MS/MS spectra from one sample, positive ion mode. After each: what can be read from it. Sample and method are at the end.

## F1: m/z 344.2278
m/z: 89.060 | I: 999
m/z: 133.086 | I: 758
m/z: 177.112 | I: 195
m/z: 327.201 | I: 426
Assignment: C14H30O8, seen as [M+NH4]+; assigned to heptaethylene glycol, OCCOCCOCCOCCOCCOCCOCCO. Class: Organooxygen compounds. (p = 0.96). Observed at 3.3 min.
Candidates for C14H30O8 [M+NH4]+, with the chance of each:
  96% heptaethylene glycol, OCCOCCOCCOCCOCCOCCOCCO
  4% none of these
Assigned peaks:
  m/z 89.060 C4H9O2+
  m/z 133.086 C6H13O3+
  m/z 177.112 C8H17O4+

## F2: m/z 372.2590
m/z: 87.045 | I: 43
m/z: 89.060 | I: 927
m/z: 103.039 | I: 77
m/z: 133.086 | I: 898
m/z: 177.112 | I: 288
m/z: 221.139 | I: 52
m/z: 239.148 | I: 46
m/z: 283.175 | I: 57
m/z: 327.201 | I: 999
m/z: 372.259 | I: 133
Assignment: C16H38NO8+; most likely C16H34O8 as [M+NH4]+. No structure assigned. Class: Organooxygen compounds. (p = 0.95). Observed at 3.3 min.
Candidates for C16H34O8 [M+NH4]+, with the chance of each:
  20% CCOCCOCCOCCOCCOCCOCCOCCO
  80% none of these
Assigned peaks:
  m/z 87.045 C4H7O2+
  m/z 89.060 C4H9O2+
  m/z 103.039 C4H7O3+
  m/z 133.086 C6H13O3+
  m/z 177.112 C8H17O4+
  m/z 283.175 C12H27O7+ (C4H11NO lost)
  m/z 327.201 C14H31O8+ (C2H7N lost)
  m/z 372.259 precursor

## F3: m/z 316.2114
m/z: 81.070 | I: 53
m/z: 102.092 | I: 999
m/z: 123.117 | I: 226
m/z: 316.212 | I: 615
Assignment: C16H30NO5+; most likely C16H29NO5 as [M+H]+. No structure assigned. Class: Fatty Acyls. (p = 0.91). Observed at 3.4 min.
Candidates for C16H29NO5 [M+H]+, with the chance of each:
  11% COC(=O)CCC(=O)OCCN1C(C)(C)CC(O)CC1(C)C
  3% CC1(C)CC(OC(=O)CCCC(=O)O)CC(C)(C)N1CCO (in silico)
  3% COC(=O)CCC(=O)OC1CC(C)(C)N(CCO)C(C)(C)C1 (in silico)
  83% none of these
Assigned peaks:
  m/z 81.070 C6H9+
  m/z 102.092 C5H12NO+
  m/z 123.117 C9H15+
  m/z 316.212 precursor

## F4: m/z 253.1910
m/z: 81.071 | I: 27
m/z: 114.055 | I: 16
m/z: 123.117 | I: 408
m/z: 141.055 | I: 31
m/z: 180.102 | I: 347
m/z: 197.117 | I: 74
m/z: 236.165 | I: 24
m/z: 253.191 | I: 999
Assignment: C14H25N2O2+; most likely C14H24N2O2 as [M+H]+. No structure assigned. (p = 0.91). Observed at 2.8 min.
Candidates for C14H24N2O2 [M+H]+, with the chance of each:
  34% CC1CC(=O)N(C2CC(C)(C)NC(C)(C)C2)C1=O
  15% 1-(2,2,6,6-tetramethylpiperidin-4-yl)piperidine-2,6-dione, CC1(C)CC(N2C(=O)CCCC2=O)CC(C)(C)N1
  51% none of these
Assigned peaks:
  m/z 81.071 C6H9+
  m/z 114.055 C5H8NO2+
  m/z 123.117 C9H15+
  m/z 180.102 C10H14NO2+ (C4H11N lost)
  m/z 236.165 C14H22NO2+ (NH3 lost)
  m/z 253.191 precursor

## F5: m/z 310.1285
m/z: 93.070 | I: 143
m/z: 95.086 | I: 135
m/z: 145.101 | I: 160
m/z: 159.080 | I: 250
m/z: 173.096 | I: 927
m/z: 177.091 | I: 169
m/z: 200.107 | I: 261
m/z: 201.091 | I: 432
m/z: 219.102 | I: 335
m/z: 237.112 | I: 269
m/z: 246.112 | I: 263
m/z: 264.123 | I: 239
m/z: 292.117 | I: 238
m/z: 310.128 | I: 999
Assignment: The ion is C15H20NO6+. (p = 1.00). Observed at 2.8 min.
Assigned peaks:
  m/z 93.070 C7H9+
  m/z 95.086 C7H11+
  m/z 145.101 C11H13+
  m/z 159.080 C11H11O+
  m/z 173.096 C12H13O+
  m/z 177.091 C11H13O2+
  m/z 200.107 C13H14NO+
  m/z 201.091 C13H13O2+
  m/z 219.102 C13H15O3+ (C2H5NO3 lost)
  m/z 237.112 C13H17O4+ (C2H3NO2 lost)
  m/z 246.112 C14H16NO3+ (CH2O2 + H2O lost)
  m/z 264.123 C14H18NO4+ (CH2O2 lost)
  m/z 310.128 precursor

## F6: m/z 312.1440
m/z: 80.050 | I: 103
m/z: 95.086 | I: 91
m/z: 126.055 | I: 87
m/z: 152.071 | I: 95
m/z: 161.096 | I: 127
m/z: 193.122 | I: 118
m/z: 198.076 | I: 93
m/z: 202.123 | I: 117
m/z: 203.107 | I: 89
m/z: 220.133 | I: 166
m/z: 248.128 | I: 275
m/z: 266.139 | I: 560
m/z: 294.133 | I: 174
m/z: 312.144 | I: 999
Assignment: [M+H]+, C15H21NO6, C(=CC=C(C)C1CNC(C(=O)O)C1CC(=O)O)C(C)C(=O)O, 3-Pyrrolidineacetic acid, 2-carboxy-4-[(1Z,3E,5R)-5-carboxy-1-methyl-1,3-hexadien-1-yl]-, (2S,3S,4S)- [level 2]. Belongs to Carboxylic acids and derivatives. Observed at 3.6 min.
Assigned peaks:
  m/z 80.050 C5H6N+
  m/z 95.086 C7H11+
  m/z 126.055 C6H8NO2+
  m/z 152.071 C8H10NO2+
  m/z 161.096 C11H13O+
  m/z 193.122 C12H17O2+
  m/z 198.076 C9H12NO4+
  m/z 202.123 C13H16NO+
  m/z 203.107 C13H15O2+
  m/z 220.133 C13H18NO2+ (C2H4O4 lost)
  m/z 248.128 C14H18NO3+ (CH2O2 + H2O lost)
  m/z 266.139 C14H20NO4+ (CH2O2 lost)
  m/z 312.144 precursor

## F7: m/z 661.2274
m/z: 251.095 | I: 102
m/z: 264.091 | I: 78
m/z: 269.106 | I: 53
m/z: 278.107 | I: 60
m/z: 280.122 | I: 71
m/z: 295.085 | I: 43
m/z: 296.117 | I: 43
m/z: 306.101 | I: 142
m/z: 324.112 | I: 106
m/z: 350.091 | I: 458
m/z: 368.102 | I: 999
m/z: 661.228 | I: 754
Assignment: No confident match or formula. Observed at 3.4 min.

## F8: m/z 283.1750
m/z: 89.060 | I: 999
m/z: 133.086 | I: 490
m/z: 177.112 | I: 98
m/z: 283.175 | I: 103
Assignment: Putatively Hexaethylene glycol (C12H26O7, [M+H]+): OCCOCCOCCOCCOCCOCCO. Observed at 3.0 min.
Assigned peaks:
  m/z 89.060 C4H9O2+
  m/z 133.086 C6H13O3+
  m/z 177.112 C8H17O4+
  m/z 283.175 precursor

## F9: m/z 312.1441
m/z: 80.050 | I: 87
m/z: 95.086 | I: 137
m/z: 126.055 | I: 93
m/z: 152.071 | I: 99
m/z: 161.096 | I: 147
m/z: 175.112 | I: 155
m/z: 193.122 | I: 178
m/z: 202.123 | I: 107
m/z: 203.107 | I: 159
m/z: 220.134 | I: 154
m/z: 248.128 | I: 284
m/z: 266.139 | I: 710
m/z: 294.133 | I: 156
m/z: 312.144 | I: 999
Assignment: 3-Pyrrolidineacetic acid, 2-carboxy-4-[(1Z,3E,5R)-5-carboxy-1-methyl-1,3-hexadien-1-yl]-, (2S,3S,4S)-, C15H21NO6, [M+H]+, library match (level 2). SMILES CC(=CC=CC(C)C(=O)O)C1CNC(C(=O)O)C1CC(=O)O. Compound class: Organic acids and derivatives > Carboxylic acids and derivatives. Observed at 3.7 min.
Assigned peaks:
  m/z 80.050 C5H6N+
  m/z 95.086 C7H11+
  m/z 126.055 C6H8NO2+
  m/z 152.071 C8H10NO2+
  m/z 161.096 C11H13O+
  m/z 175.112 C12H15O+
  m/z 193.122 C12H17O2+
  m/z 202.123 C13H16NO+
  m/z 203.107 C13H15O2+
  m/z 220.134 C13H18NO2+ (C2H4O4 lost)
  m/z 248.128 C14H18NO3+ (CH2O2 + H2O lost)
  m/z 266.139 C14H20NO4+ (CH2O2 lost)
  m/z 312.144 precursor

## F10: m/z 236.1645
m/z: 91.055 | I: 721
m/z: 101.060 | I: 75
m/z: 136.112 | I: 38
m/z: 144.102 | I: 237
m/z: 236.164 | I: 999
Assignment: C14H22NO2+; most likely C14H22NO2 as [M]+. No structure assigned. (p = 0.72). Observed at 3.0 min.
Candidates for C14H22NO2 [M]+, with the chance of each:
  17% C[N+](C)(CCCCC(=O)O)Cc1ccccc1 (in silico)
  83% none of these
Assigned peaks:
  m/z 91.055 C7H7+
  m/z 101.060 C5H9O2+
  m/z 136.112 C9H14N+
  m/z 144.102 C7H14NO2+ (C7H8 lost)
  m/z 236.164 precursor

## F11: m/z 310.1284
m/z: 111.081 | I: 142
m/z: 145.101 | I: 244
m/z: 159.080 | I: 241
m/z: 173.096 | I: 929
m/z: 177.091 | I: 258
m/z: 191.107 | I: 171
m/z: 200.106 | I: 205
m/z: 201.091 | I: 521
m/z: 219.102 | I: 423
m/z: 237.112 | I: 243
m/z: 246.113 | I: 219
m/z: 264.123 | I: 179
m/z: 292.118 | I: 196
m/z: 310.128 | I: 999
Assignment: The ion is C15H20NO6+. (p = 1.00). Observed at 3.1 min.
Assigned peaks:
  m/z 111.081 C7H11O+
  m/z 145.101 C11H13+
  m/z 159.080 C11H11O+
  m/z 173.096 C12H13O+
  m/z 177.091 C11H13O2+
  m/z 191.107 C12H15O2+
  m/z 201.091 C13H13O2+
  m/z 219.102 C13H15O3+ (C2H5NO3 lost)
  m/z 237.112 C13H17O4+ (C2H3NO2 lost)
  m/z 246.113 C14H16NO3+ (CH2O2 + H2O lost)
  m/z 264.123 C14H18NO4+ (CH2O2 lost)
  m/z 292.118 C15H18NO5+ (H2O lost)
  m/z 310.128 precursor

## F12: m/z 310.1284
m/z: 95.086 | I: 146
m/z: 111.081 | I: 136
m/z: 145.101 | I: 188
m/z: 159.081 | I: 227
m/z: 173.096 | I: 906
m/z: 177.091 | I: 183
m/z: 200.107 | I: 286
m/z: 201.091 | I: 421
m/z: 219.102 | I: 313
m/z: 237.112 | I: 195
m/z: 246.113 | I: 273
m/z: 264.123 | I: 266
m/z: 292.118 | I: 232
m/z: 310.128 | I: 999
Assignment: The ion is C15H20NO6+. (p = 1.00). Observed at 2.9 min.
Assigned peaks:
  m/z 95.086 C7H11+
  m/z 111.081 C7H11O+
  m/z 145.101 C11H13+
  m/z 159.081 C11H11O+
  m/z 173.096 C12H13O+
  m/z 177.091 C11H13O2+
  m/z 200.107 C13H14NO+
  m/z 201.091 C13H13O2+
  m/z 219.102 C13H15O3+ (C2H5NO3 lost)
  m/z 237.112 C13H17O4+ (C2H3NO2 lost)
  m/z 246.113 C14H16NO3+ (CH2O2 + H2O lost)
  m/z 264.123 C14H18NO4+ (CH2O2 lost)
  m/z 310.128 precursor

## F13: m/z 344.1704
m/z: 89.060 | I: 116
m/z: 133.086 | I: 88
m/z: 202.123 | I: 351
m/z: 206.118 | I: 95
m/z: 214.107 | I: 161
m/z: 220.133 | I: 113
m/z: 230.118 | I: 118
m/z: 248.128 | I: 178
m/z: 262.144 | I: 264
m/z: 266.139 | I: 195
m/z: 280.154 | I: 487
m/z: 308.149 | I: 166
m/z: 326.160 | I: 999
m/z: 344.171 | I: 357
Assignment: The ion is C16H26NO7+. (p = 1.00). Observed at 3.1 min.
Assigned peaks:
  m/z 89.060 C4H9O2+
  m/z 133.086 C6H13O3+
  m/z 202.123 C13H16NO+
  m/z 206.118 C12H16NO2+
  m/z 214.107 C10H16NO4+
  m/z 220.133 C13H18NO2+
  m/z 230.118 C14H16NO2+
  m/z 248.128 C14H18NO3+ (C2H8O4 lost)
  m/z 262.144 C15H20NO3+ (CH6O4 lost)
  m/z 266.139 C14H20NO4+ (C2H6O3 lost)
  m/z 280.154 C15H22NO4+ (CH2O2 + H2O lost)
  m/z 308.149 C16H22NO5+ (2 H2O lost)
  m/z 326.160 C16H24NO6+ (H2O lost)
  m/z 344.171 precursor

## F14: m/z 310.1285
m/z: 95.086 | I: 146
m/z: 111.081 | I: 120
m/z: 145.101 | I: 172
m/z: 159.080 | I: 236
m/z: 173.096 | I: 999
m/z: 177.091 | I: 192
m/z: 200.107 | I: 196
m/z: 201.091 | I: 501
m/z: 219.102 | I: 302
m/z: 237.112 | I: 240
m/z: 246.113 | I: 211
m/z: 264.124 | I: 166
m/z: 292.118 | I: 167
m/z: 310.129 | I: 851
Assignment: The ion is C15H20NO6+. (p = 1.00). Observed at 3.0 min.
Assigned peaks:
  m/z 95.086 C7H11+
  m/z 111.081 C7H11O+
  m/z 145.101 C11H13+
  m/z 159.080 C11H11O+
  m/z 173.096 C12H13O+
  m/z 177.091 C11H13O2+
  m/z 200.107 C13H14NO+
  m/z 201.091 C13H13O2+
  m/z 219.102 C13H15O3+ (C2H5NO3 lost)
  m/z 237.112 C13H17O4+ (C2H3NO2 lost)
  m/z 246.113 C14H16NO3+ (CH2O2 + H2O lost)
  m/z 264.124 C14H18NO4+ (CH2O2 lost)
  m/z 292.118 C15H18NO5+ (H2O lost)
  m/z 310.129 precursor

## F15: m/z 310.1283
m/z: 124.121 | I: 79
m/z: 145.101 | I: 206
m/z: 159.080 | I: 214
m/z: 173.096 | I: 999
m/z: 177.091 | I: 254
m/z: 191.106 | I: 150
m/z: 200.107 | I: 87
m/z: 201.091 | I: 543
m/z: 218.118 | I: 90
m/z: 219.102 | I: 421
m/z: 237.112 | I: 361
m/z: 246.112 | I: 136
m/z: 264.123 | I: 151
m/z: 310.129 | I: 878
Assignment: The ion is C15H20NO6+. (p = 1.00). Observed at 3.5 min.
Assigned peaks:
  m/z 145.101 C11H13+
  m/z 159.080 C11H11O+
  m/z 173.096 C12H13O+
  m/z 177.091 C11H13O2+
  m/z 191.106 C12H15O2+
  m/z 200.107 C13H14NO+
  m/z 201.091 C13H13O2+
  m/z 218.118 C13H16NO2+ (C2H4O4 lost)
  m/z 219.102 C13H15O3+ (C2H5NO3 lost)
  m/z 246.112 C14H16NO3+ (CH2O2 + H2O lost)
  m/z 310.129 precursor

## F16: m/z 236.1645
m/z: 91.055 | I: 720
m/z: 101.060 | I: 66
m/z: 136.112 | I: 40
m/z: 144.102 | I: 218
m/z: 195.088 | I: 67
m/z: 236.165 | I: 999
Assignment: The ion is C14H22NO2+. (p = 0.99). Observed at 2.9 min.
Candidates, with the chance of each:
  24% benzyl-(4-methoxy-4-oxobutyl)-dimethylazanium, COC(=O)CCC[N+](C)(C)Cc1ccccc1 as [M]+
  5% 5-(1-phenylpropan-2-ylamino)pentanoic acid, CC(Cc1ccccc1)NCCCCC(=O)O as [M+H]+
  71% none of these
Assigned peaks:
  m/z 91.055 C7H7+
  m/z 101.060 C5H9O2+
  m/z 136.112 C9H14N+
  m/z 144.102 C7H14NO2+ (C7H8 lost)
  m/z 236.165 precursor

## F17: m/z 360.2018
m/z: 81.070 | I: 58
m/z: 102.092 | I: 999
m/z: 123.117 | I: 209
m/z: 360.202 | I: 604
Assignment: The ion is C17H30NO7+. (p = 0.97). Observed at 2.7 min.
Assigned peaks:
  m/z 81.070 C6H9+
  m/z 102.092 C5H12NO+
  m/z 123.117 C9H15+
  m/z 360.202 precursor

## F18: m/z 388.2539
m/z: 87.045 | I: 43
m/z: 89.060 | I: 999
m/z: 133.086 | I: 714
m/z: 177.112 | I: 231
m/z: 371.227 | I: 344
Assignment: C16H34O9, seen as [M+NH4]+; assigned to Octaethylene glycol, OCCOCCOCCOCCOCCOCCOCCOCCO. Class: Organooxygen compounds. (p = 0.92). Observed at 3.6 min.
Candidates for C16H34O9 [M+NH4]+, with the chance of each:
  92% Octaethylene glycol, OCCOCCOCCOCCOCCOCCOCCOCCO
  8% none of these
Assigned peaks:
  m/z 87.045 C4H7O2+
  m/z 89.060 C4H9O2+
  m/z 133.086 C6H13O3+
  m/z 177.112 C8H17O4+

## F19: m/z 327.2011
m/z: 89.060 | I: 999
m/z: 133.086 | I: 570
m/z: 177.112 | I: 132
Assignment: The ion is C14H31O8+. Class: Organooxygen compounds. (p = 1.00). Observed at 3.2 min.
Assigned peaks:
  m/z 89.060 C4H9O2+
  m/z 133.086 C6H13O3+
  m/z 177.112 C8H17O4+

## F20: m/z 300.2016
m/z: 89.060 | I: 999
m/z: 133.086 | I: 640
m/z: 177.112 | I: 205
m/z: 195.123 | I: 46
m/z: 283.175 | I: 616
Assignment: C12H26O7, seen as [M+NH4]+; assigned to Hexaethylene glycol, OCCOCCOCCOCCOCCOCCO. Class: Organooxygen compounds. (p = 0.95). Observed at 3.0 min.
Candidates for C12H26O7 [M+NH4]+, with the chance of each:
  95% Hexaethylene glycol, OCCOCCOCCOCCOCCOCCO
  5% none of these
Assigned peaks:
  m/z 89.060 C4H9O2+
  m/z 133.086 C6H13O3+
  m/z 195.123 C8H19O5+
  m/z 283.175 C12H27O7+ (NH3 lost)

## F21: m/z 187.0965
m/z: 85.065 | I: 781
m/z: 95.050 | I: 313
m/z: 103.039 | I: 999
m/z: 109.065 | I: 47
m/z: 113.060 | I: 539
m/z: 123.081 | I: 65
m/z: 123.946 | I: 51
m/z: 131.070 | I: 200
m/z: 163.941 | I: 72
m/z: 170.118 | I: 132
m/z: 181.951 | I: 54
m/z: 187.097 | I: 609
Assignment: The ion is C9H15O4+. (p = 1.00). Observed at 2.9 min.
Assigned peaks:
  m/z 85.065 C5H9O+
  m/z 95.050 C6H7O+ (C3H8O3 lost)
  m/z 103.039 C4H7O3+ (C5H8O lost)
  m/z 109.065 C7H9O+ (C2H6O3 lost)
  m/z 113.060 C6H9O2+ (C3H6O2 lost)
  m/z 123.081 C8H11O+ (CH2O2 + H2O lost)
  m/z 131.070 C6H11O3+ (C3H4O lost)
  m/z 187.097 precursor

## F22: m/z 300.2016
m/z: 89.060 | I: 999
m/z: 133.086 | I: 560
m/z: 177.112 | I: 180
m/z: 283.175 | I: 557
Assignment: C12H26O7, seen as [M+NH4]+; assigned to Hexaethylene glycol, OCCOCCOCCOCCOCCOCCO. Class: Organooxygen compounds. (p = 0.95). Observed at 2.8 min.
Candidates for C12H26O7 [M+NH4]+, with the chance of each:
  95% Hexaethylene glycol, OCCOCCOCCOCCOCCOCCO
  5% none of these
Assigned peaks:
  m/z 89.060 C4H9O2+
  m/z 133.086 C6H13O3+
  m/z 283.175 C12H27O7+ (NH3 lost)

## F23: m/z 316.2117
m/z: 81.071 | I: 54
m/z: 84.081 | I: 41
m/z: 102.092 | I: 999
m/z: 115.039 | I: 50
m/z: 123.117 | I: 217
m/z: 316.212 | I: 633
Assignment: C16H30NO5+; most likely C16H29NO5 as [M+H]+. No structure assigned. Class: Fatty Acyls. (p = 0.91). Observed at 3.2 min.
Candidates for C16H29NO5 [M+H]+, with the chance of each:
  11% COC(=O)CCC(=O)OCCN1C(C)(C)CC(O)CC1(C)C
  3% CC1(C)CC(OC(=O)CCCC(=O)O)CC(C)(C)N1CCO (in silico)
  3% COC(=O)CCC(=O)OC1CC(C)(C)N(CCO)C(C)(C)C1 (in silico)
  83% none of these
Assigned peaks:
  m/z 81.071 C6H9+
  m/z 84.081 C5H10N+
  m/z 102.092 C5H12NO+
  m/z 115.039 C5H7O3+
  m/z 123.117 C9H15+
  m/z 316.212 precursor

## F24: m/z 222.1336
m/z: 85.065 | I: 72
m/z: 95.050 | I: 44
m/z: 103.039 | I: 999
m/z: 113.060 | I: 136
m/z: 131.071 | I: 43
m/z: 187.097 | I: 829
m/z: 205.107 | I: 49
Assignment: C9H20NO5+; most likely C9H16O5 as [M+NH4]+. No structure assigned. (p = 0.98). Observed at 2.8 min.
Assigned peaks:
  m/z 85.065 C5H9O+
  m/z 95.050 C6H7O+
  m/z 103.039 C4H7O3+
  m/z 113.060 C6H9O2+
  m/z 131.071 C6H11O3+ (C3H9NO2 lost)
  m/z 187.097 C9H15O4+ (H2O + NH3 lost)
  m/z 205.107 C9H17O5+ (NH3 lost)

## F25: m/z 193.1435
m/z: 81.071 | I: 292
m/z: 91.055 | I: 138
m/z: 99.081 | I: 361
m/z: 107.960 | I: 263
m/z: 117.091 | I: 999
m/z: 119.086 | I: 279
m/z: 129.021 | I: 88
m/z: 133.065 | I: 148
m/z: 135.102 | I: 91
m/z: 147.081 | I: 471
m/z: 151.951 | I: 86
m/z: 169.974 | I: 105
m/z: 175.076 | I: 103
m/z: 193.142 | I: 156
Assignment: C9H21O4+; most likely C9H20O4 as [M+H]+. No structure assigned. Class: Organooxygen compounds. (p = 0.92). Observed at 3.2 min.
Assigned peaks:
  m/z 81.071 C6H9+
  m/z 91.055 C7H7+
  m/z 99.081 C6H11O+ (C3H10O3 lost)
  m/z 117.091 C6H13O2+ (C3H8O2 lost)
  m/z 135.102 C6H15O3+ (C3H6O lost)
  m/z 193.142 precursor

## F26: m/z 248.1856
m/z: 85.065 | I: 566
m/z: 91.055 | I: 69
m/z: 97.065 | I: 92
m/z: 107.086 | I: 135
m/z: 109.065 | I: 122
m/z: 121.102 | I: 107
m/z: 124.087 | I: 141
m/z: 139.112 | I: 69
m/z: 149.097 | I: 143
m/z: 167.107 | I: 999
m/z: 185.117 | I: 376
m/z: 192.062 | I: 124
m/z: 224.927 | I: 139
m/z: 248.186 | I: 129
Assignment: The ion is C12H26NO4+. (p = 0.99). Observed at 2.8 min.
Assigned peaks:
  m/z 85.065 C5H9O+
  m/z 91.055 C7H7+
  m/z 97.065 C6H9O+
  m/z 107.086 C8H11+
  m/z 109.065 C7H9O+
  m/z 121.102 C9H13+
  m/z 139.112 C9H15O+
  m/z 149.097 C10H13O+ (C2H13NO3 lost)
  m/z 167.107 C10H15O2+ (C2H11NO2 lost)
  m/z 185.117 C10H17O3+ (C2H9NO lost)
  m/z 248.186 precursor

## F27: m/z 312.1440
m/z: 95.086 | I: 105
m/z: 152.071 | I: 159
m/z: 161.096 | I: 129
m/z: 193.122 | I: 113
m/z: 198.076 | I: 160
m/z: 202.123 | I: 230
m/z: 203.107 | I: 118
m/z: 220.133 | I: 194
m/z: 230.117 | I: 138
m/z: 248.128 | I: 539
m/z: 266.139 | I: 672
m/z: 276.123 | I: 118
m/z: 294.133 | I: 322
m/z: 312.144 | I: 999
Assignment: The ion is C15H22NO6+. (p = 1.00). Observed at 3.5 min.
Assigned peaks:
  m/z 95.086 C7H11+
  m/z 152.071 C8H10NO2+
  m/z 161.096 C11H13O+
  m/z 193.122 C12H17O2+
  m/z 198.076 C9H12NO4+
  m/z 202.123 C13H16NO+
  m/z 203.107 C13H15O2+
  m/z 220.133 C13H18NO2+ (C2H4O4 lost)
  m/z 230.117 C14H16NO2+ (CH6O4 lost)
  m/z 248.128 C14H18NO3+ (CH2O2 + H2O lost)
  m/z 266.139 C14H20NO4+ (CH2O2 lost)
  m/z 276.123 C15H18NO4+ (2 H2O lost)
  m/z 312.144 precursor

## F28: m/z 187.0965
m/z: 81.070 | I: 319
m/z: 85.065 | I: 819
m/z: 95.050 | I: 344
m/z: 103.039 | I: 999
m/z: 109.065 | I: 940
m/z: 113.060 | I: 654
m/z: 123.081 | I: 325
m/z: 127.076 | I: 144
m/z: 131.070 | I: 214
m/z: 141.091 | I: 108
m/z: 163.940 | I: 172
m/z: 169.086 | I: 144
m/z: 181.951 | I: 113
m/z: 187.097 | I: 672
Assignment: The ion is C9H15O4+. (p = 1.00). Observed at 3.1 min.
Assigned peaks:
  m/z 81.070 C6H9+
  m/z 85.065 C5H9O+
  m/z 95.050 C6H7O+ (C3H8O3 lost)
  m/z 103.039 C4H7O3+ (C5H8O lost)
  m/z 109.065 C7H9O+ (C2H6O3 lost)
  m/z 113.060 C6H9O2+ (C3H6O2 lost)
  m/z 123.081 C8H11O+ (CH2O2 + H2O lost)
  m/z 127.076 C7H11O2+ (C2H4O2 lost)
  m/z 131.070 C6H11O3+ (C3H4O lost)
  m/z 141.091 C8H13O2+ (CH2O2 lost)
  m/z 169.086 C9H13O3+ (H2O lost)
  m/z 187.097 precursor

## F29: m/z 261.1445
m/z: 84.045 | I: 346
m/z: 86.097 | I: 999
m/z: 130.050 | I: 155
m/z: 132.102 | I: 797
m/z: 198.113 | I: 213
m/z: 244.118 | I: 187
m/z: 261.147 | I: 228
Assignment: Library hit: gamma-Glutamylleucine; C11H20N2O5; [M+H]+; CC(C)CC(NC(=O)CCC(N)C(=O)O)C(=O)O. Regioisomers cannot be ruled out by MS2. (Carboxylic acids and derivatives). Observed at 2.7 min.
Assigned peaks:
  m/z 84.045 C4H6NO+
  m/z 86.097 C5H12N+
  m/z 130.050 C5H8NO3+
  m/z 132.102 C6H14NO2+
  m/z 198.113 C10H16NO3+ (CH5NO2 lost)
  m/z 244.118 C11H18NO5+ (NH3 lost)
  m/z 261.147 precursor

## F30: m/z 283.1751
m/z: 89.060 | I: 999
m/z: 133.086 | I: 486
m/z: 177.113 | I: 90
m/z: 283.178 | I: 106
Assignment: [M+H]+ of Hexaethylene glycol (C12H26O7); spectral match. OCCOCCOCCOCCOCCOCCO. Compound class: Organooxygen compounds. Observed at 2.8 min.
Assigned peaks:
  m/z 89.060 C4H9O2+
  m/z 133.086 C6H13O3+
  m/z 177.113 C8H17O4+
  m/z 283.178 precursor

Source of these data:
Organism or sample type: Pseudo-nitzschia multiseries
Mass spectrometer: Q Exactive
Sample: extract: 20% methanol; method: Q Exactive, positive mode, top5 DDA; material: cell extract
Study: Pseudonitzschia Cell Extracts 191228
